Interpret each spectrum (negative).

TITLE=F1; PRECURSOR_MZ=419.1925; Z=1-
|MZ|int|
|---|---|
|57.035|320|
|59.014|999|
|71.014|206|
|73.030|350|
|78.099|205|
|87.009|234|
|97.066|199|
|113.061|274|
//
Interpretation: The ion is C19H31O10-. Observed at 1.2 min. Collision energy 30.
Peak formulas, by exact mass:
  m/z 113.061 C6H9O2-
  m/z 97.066 C6H9O-
  m/z 87.009 C3H3O3-
  m/z 73.030 C3H5O2-
  m/z 71.014 C3H3O2-
  m/z 59.014 C2H3O2-
  m/z 57.035 C3H5O-

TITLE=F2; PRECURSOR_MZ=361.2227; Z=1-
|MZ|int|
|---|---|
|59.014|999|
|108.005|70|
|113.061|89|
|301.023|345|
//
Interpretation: The ion is C18H33O7-. Observed at 1.5 min. Collision energy 30.
Peak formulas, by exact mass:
  m/z 113.061 C6H9O2-
  m/z 59.014 C2H3O2-

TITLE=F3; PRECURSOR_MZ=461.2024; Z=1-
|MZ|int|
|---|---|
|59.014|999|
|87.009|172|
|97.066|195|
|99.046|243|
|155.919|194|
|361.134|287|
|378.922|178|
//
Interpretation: The ion is C21H33O11-. Observed at 1.5 min. Collision energy 30.
Peak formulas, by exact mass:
  m/z 99.046 C5H7O2-
  m/z 97.066 C6H9O-
  m/z 87.009 C3H3O3-
  m/z 59.014 C2H3O2-

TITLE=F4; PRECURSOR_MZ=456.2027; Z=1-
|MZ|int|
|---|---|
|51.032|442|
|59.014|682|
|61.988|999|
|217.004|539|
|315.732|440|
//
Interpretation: No confident match or formula. Observed at 1.2 min. Collision energy 30.

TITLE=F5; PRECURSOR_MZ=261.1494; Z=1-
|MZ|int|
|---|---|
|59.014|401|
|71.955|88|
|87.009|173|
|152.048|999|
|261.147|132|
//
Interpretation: The ion is C16H21O3-. Observed at 1.2 min. Collision energy 30.
Peak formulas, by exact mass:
  m/z 261.147 C16H21O3- (precursor)
  m/z 152.048 C8H8O3-•
  m/z 87.009 C3H3O3-
  m/z 59.014 C2H3O2-

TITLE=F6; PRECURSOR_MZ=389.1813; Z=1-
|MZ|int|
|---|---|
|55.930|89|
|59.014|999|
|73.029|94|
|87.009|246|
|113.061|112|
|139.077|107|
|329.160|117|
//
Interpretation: The ion is C18H29O9-. Observed at 1.2 min. Collision energy 30.
Peak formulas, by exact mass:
  m/z 329.160 C16H25O7- (loss of C2H4O2)
  m/z 139.077 C8H11O2-
  m/z 113.061 C6H9O2-
  m/z 87.009 C3H3O3-
  m/z 73.029 C3H5O2-
  m/z 59.014 C2H3O2-

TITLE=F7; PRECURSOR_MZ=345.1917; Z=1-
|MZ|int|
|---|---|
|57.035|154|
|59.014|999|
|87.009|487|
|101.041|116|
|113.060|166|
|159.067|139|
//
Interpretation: The ion is C17H29O7-. Observed at 1.2 min. Collision energy 30.
Peak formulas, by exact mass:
  m/z 159.067 C7H11O4-
  m/z 113.060 C6H9O2-
  m/z 87.009 C3H3O3-
  m/z 59.014 C2H3O2-
  m/z 57.035 C3H5O-

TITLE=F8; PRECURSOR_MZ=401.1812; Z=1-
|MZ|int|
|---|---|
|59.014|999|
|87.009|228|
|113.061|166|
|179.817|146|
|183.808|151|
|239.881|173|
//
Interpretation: The ion is C19H29O9-. Observed at 1.2 min. Collision energy 30.
Peak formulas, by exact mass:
  m/z 113.061 C6H9O2-
  m/z 87.009 C3H3O3-
  m/z 59.014 C2H3O2-

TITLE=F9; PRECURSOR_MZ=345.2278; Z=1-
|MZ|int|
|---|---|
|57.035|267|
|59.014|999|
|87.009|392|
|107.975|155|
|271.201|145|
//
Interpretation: The ion is C18H33O6-. Observed at 1.5 min. Collision energy 30.
Peak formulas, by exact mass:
  m/z 87.009 C3H3O3-
  m/z 59.014 C2H3O2-
  m/z 57.035 C3H5O-

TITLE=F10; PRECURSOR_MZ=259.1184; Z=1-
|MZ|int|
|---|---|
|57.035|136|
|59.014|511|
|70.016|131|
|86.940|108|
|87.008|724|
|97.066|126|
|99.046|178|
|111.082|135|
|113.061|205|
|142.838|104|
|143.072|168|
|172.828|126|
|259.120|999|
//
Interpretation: The ion is C12H19O6-. Observed at 1.2 min. Collision energy 30.
Peak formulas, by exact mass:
  m/z 259.120 C12H19O6- (precursor)
  m/z 143.072 C7H11O3-
  m/z 113.061 C6H9O2-
  m/z 111.082 C7H11O-
  m/z 99.046 C5H7O2-
  m/z 97.066 C6H9O-
  m/z 87.008 C3H3O3-
  m/z 59.014 C2H3O2-
  m/z 57.035 C3H5O-

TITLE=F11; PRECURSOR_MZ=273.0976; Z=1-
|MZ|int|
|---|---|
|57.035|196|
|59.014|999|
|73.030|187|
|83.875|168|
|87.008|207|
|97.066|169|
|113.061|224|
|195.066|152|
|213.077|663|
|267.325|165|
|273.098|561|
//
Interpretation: The ion is C12H17O7-. Observed at 1.2 min. Collision energy 30.
Peak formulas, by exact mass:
  m/z 273.098 C12H17O7- (precursor)
  m/z 213.077 C10H13O5- (loss of C2H4O2)
  m/z 195.066 C10H11O4- (loss of C2H6O3)
  m/z 113.061 C6H9O2-
  m/z 97.066 C6H9O-
  m/z 87.008 C3H3O3-
  m/z 73.030 C3H5O2-
  m/z 59.014 C2H3O2-
  m/z 57.035 C3H5O-

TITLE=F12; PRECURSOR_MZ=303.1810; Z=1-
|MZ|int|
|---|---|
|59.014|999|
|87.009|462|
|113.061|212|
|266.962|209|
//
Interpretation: The ion is C15H27O6-. Observed at 1.2 min. Collision energy 30.
Peak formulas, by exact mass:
  m/z 113.061 C6H9O2-
  m/z 87.009 C3H3O3-
  m/z 59.014 C2H3O2-

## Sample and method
Organism or sample type: Caenorhabditis elegans
MS platform: Thermo Orbitrap ID-X Tribrid
Study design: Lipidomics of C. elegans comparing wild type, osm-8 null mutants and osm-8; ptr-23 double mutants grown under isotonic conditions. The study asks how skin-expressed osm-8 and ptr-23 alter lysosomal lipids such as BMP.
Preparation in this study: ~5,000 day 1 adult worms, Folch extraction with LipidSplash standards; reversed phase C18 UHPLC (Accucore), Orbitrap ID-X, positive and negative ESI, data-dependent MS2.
Medium: NGM plates with OP50, 51 mM NaCl
Method: negative mode lipidomics, C18
Genotype: osm-8(dr170) mutant
Time: day 1 adult
Material: whole worms (day 1 adults)
Dataset: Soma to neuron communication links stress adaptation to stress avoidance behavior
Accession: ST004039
